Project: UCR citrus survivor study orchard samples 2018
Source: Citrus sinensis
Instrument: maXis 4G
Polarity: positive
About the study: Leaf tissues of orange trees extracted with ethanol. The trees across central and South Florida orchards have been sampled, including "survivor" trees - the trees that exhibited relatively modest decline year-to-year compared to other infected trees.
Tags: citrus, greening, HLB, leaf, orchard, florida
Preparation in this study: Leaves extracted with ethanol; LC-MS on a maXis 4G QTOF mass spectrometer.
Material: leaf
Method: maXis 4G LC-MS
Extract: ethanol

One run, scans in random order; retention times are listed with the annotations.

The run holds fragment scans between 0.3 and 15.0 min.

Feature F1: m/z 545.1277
81.0699:9%[C6H9+] 137.0599:17%[C8H9O2+] 152.1078:9% 165.0893:10%[C8H14NaO2+] 175.0386:17%[C10H7O3+] 177.0497:11% 179.0713:9%[C10H11O3+] 207.0644:36%[C11H11O4+] 219.1743:11% 224.1049:13%[C12H16O4+•] 229.0847:9%[C12H14NaO3+] 542.2285:13% 543.2382:24% 545.1286:100%[C24H26NaO13+ (precursor)]
-> C24H26NaO13+; most likely C24H26O13 as [M+Na]+. No structure assigned. Another ion of the same compound would help confirm this. Retention 3.06 min.

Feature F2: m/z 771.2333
207.0666:19% 303.0504:100%[C15H11O7+] 313.0710:72%[C17H13O6+] 314.0780:19%[C17H14O6+•] 343.0825:88%[C18H15O7+] 367.0815:44%[C20H15O7+] 379.0797:17% 409.0935:28%[C22H17O8+] 427.1005:27% 445.1176:24%[C15H25O15+] 463.1256:23%[C22H23O11+] 607.1713:17%[C21H35O20+] 753.2294:19% 771.2313:30%[C34H43O20+ (precursor)]
-> C34H43O20+; most likely C34H42O20 as [M+H]+. No structure assigned. Retention 2.23 min.

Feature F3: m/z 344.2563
81.0308:41%[C3H6NaO+] 84.9606:6% 92.0586:6% 93.0724:6% 125.0583:18%[C5H10NaO2+] 132.1373:6% 157.0202:6% 163.1443:6% 166.0820:8% 243.1731:51%[C15H24NaO+] 259.1039:11% 282.9746:6% 330.3438:6% 344.2572:100%[C20H35NNaO2+ (precursor)]
-> Ion formula C20H35NNaO2+; adduct and structure open. Another ion of the same compound would help confirm this. Retention 7.58 min.

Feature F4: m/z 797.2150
127.0395:26%[C6H7O3+] 145.0495:16%[C6H9O4+] 177.0572:5% 201.0568:4% 207.0680:8% 271.0802:6% 281.0781:4% 289.0920:9%[C12H17O8+] 303.0492:10%[C15H11O7+] 307.1017:6%[C12H19O9+] 332.0525:19%[C16H12O8+•] 347.0770:100%[C17H15O8+] 348.0804:27% 349.1138:4%[C14H21O10+]
-> Ion formula C35H41O21+; adduct and structure open. Retention 3.35 min.

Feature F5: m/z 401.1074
145.0283:12%[C9H5O2+] 177.0555:100%[C10H9O3+] 178.0567:9% 207.0657:4%[C11H11O4+] 401.1075:12%[C17H21O11+ (precursor)]
-> C17H21O11+; most likely C17H20O11 as [M+H]+. No structure assigned. Retention 1.81 min.

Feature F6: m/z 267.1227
129.0697:6%[C10H9+] 159.0799:10%[C11H11O+] 187.0747:9%[C12H11O2+ loss of C2H8O3] 204.0787:9% 219.1017:4%[C13H15O3+ loss of CH4O2] 249.1125:100%[C14H17O4+ loss of H2O] 250.1163:18%
-> C14H19O5+; most likely C14H18O5 as [M+H]+. No structure assigned. Retention 2.15 min.

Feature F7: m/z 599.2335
81.0341:10%[C5H5O+] 167.0707:15%[C9H11O3+] 179.0699:17%[C10H11O3+] 181.0509:14% 191.0711:25%[C11H11O3+] 207.0659:100%[C11H11O4+] 208.0708:15% 219.0641:13% 233.1172:33%[C14H17O3+] 275.1282:56%[C16H19O4+] 276.1269:13% 345.2404:24% 369.1221:13% 437.1834:23%
-> Ion formula C28H39O14+; adduct and structure open. Retention 3.13 min.

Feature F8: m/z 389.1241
285.0715:3% 285.1255:3% 306.1160:3% 313.0674:6% 331.0810:6%[C17H15O7+ loss of C3H6O] 341.0659:8%[C18H13O7+ loss of C2H8O] 343.0402:4% 349.1447:10% 356.0876:7% 359.0767:41%[C18H15O8+ loss of C2H6] 360.0784:10% 373.0921:7%[C19H17O8+ loss of CH4] 374.0988:7%[C19H18O8+•] 389.1243:100%[C20H21O8+ (precursor)]
-> C20H21O8+; most likely C20H20O8 as [M+H]+. No structure assigned. Retention 4.38 min.
Ranked candidates for C20H20O8 [M+H]+: Artemetin, COc1ccc(-c2oc3cc(OC)c(OC)c(O)c3c(=O)c2OC)cc1OC: 0.07 | Myricetin 3,7,3',4',5'-O-Methylether, COc1cc(O)c2c(=O)c(OC)c(-c3cc(OC)c(OC)c(OC)c3)oc2c1: 0.05 | COc1cc(OC)cc(-c2oc3cc(OC)c(O)c(OC)c3c(=O)c2OC)c1: 0.04 | 5-Demethylnobiletin, COc1ccc(-c2cc(=O)c3c(O)c(OC)c(OC)c(OC)c3o2)cc1OC: 0.04 | none of these: 0.80

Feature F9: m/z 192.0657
120.0835:6% 128.0492:4%[C9H6N+ loss of CH2O2 + H2O] 133.0684:4% 135.0431:5% 146.0606:5%[C9H8NO+ loss of CH2O2] 177.0420:75%[C9H7NO3+•] 178.0452:15% 192.0660:100%[C10H10NO3+ (precursor)]
-> C10H10NO3+; most likely C10H9NO3 as [M+H]+. No structure assigned. Retention 1.82 min.
Ranked candidates for C10H9NO3 [M+H]+: 7-hydroxy-6-methoxy-1H-quinolin-2-one, COc1cc2ccc(O)nc2cc1O: 0.08 | 4-hydroxy-8-methoxy-1H-quinolin-2-one, COc1cccc2c(O)cc(=O)[nH]c12: 0.05 | none of these: 0.87

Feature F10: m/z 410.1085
162.0553:100%[C9H8NO2+] 163.0600:11% 177.0564:6% 233.0276:5% 410.1079:5%[C18H20NO10+ (precursor)]
-> C18H20NO10+; most likely C18H19NO10 as [M+H]+. No structure assigned. Retention 1.60 min.

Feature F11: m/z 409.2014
165.0183:100%[C8H5O4+] 166.0210:7% 183.0277:7% 189.1289:9% 193.0508:6% 219.0652:5%[C12H11O4+] 221.0779:5% 353.1394:78%[C21H21O5+ loss of C4H8] 354.1423:18% 409.2021:57%[C25H29O5+ (precursor)]
-> C25H29O5+; most likely C25H28O5 as [M+H]+. No structure assigned. Retention 7.39 min.
Ranked candidates for C25H28O5 [M+H]+: CC(C)=CCc1cc(C2COc3cc(O)c(CC=C(C)C)c(O)c3C2=O)ccc1O: 0.15 | Euchrenone a16, CC(C)=CCc1c(O)cc(O)c2c1OC(c1ccc3c(c1)CCC(C)(C)O3)CC2=O: 0.07 | Euchrestaflavanone A, CC(C)=CCc1cc(C2CC(=O)c3c(O)cc(O)c(CC=C(C)C)c3O2)ccc1O: 0.07 | none of these: 0.71

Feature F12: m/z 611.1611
229.0869:27%[C14H13O3+] 311.0549:61%[C17H11O6+] 323.0531:37% 341.0655:76%[C18H13O7+] 353.0662:75%[C19H13O7+] 395.0789:51% 407.0769:40% 425.0878:30% 455.0977:30% 473.1098:75%[C23H21O11+] 491.1195:43%[C23H23O12+] 575.1416:46%[C27H27O14+ loss of 2 H2O] 593.1514:83%[C27H29O15+ loss of H2O] 611.1633:100%[C27H31O16+ (precursor)]
-> Ion formula C27H31O16+; adduct and structure open. Retention 1.69 min.

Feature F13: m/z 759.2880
147.0454:6% 151.0759:5%[C9H11O2+] 165.0895:9% 167.0728:5% 175.0387:24%[C10H7O3+] 177.0531:8% 207.0658:100%[C11H11O4+] 208.0705:11% 219.1030:20% 237.1165:4% 351.1088:6%[C17H19O8+] 369.1199:15% 370.1207:5% 757.3341:6%
-> C38H47O16+; most likely C38H46O16 as [M+H]+. No structure assigned. Retention 3.80 min.
Ranked candidates for C38H46O16 [M+H]+: COc1cc(CC2COC(c3cc(OC)c(O)c(OC)c3)C2COC2OC(COC(=O)C=Cc3cc(OC)c(O)c(OC)c3)C(O)C(O)C2O)ccc1O (in silico): 0.14 | none of these: 0.86

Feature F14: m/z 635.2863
381.2990:10% 431.1858:7% 432.1974:9%[C30H26NO2+] 445.2012:7% 446.2073:12%[C26H28N3O4+] 447.2138:12% 448.2220:10%[C26H30N3O4+] 474.2050:9% 547.2410:9% 547.2668:11% 575.2637:32%[C35H35N4O4+ loss of C2H4O2] 576.2674:15% 607.2967:8% 635.2856:100%[C37H39N4O6+ (precursor)]
-> C37H39N4O6+; most likely C37H38N4O6 as [M+H]+. No structure assigned. Class: Tetrapyrroles and derivatives. Retention 10.31 min.

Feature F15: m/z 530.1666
162.0553:100%[C9H8NO2+] 163.0592:11% 207.0664:18%
-> Ion formula C26H28NO11+; adduct and structure open. Class: Organooxygen compounds. Retention 3.28 min.

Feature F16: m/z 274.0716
175.0658:2% 185.0472:2% 186.0552:2%[C11H8NO2+ loss of C3H4O3] 202.0508:2%[C11H8NO3+ loss of C3H4O2] 202.0889:2% 203.0587:3%[C11H9NO3+•] 214.0528:3% 230.0453:7%[C12H8NO4+ loss of C2H4O] 231.0532:29%[C12H9NO4+•] 232.0559:3% 241.0408:2% 242.0411:2% 259.0488:6%[C13H9NO5+•] 274.0709:100%[C14H12NO5+ (precursor)]
-> C14H12NO5+; most likely C14H11NO5 as [M+H]+. No structure assigned. Retention 3.53 min.

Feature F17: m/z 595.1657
145.0281:12%[C9H5O2+] 175.0396:26%[C10H7O3+] 177.0549:70%[C10H9O3+] 207.0656:100%[C11H11O4+] 287.0538:48% 313.0711:35%[C17H13O6+] 343.0809:48%[C18H15O7+] 367.0817:19%[C20H15O7+] 409.0940:12% 445.1112:14% 449.1129:17% 463.1223:59%[C22H23O11+] 464.1288:14% 595.1673:18%[C27H31O15+ (precursor)]
-> Ion formula C27H31O15+; adduct and structure open. Retention 2.32 min.

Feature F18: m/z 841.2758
147.0442:6%[C9H7O2+] 175.0389:22%[C10H7O3+] 207.0655:100%[C11H11O4+] 208.0689:12% 351.1094:5% 369.1194:12%[C17H21O9+]
-> Ion formula C38H49O21+; adduct and structure open. Retention 2.80 min.
